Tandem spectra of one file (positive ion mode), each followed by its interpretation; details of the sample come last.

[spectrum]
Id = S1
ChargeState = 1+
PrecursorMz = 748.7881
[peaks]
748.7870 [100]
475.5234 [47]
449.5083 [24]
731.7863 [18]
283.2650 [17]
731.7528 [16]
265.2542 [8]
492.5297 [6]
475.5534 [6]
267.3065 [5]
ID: The ion is C50H102NO2+. Class: Fatty Acyls. Estimated probability 0.92. Elutes at 711 s.

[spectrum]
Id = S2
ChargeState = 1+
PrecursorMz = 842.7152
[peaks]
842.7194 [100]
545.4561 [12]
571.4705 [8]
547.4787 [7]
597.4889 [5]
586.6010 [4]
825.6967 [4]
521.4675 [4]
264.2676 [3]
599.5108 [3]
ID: The ion is C53H96NO6+. Class: Glycerolipids. Estimated probability 1.00. Elutes at 711 s.

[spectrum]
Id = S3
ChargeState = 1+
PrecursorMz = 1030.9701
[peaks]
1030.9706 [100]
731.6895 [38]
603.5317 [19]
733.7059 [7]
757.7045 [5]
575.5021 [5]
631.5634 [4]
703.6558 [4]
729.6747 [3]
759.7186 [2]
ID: Ion formula probably C66H128NO6+. Elutes at 717 s.

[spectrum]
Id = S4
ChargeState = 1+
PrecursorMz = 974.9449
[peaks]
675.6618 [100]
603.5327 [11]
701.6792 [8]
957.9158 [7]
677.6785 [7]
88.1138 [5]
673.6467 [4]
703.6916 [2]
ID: Ion formula probably C63H124NO5+. Elutes at 720 s.

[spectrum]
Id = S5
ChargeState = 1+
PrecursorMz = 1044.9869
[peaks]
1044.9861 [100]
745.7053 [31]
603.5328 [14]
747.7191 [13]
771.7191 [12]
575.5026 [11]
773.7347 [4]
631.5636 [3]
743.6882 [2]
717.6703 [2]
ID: Ion formula probably C67H130NO6+. Elutes at 730 s.

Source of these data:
Species: Homo sapiens
Dose: 1 uM
Time: 7 days
Method: positive ion mode
Material: white adipose tissue
Dataset: Metabolomics Workbench ST000675 - GNPS - Effects of rosiglitazone treatment on lipid composition
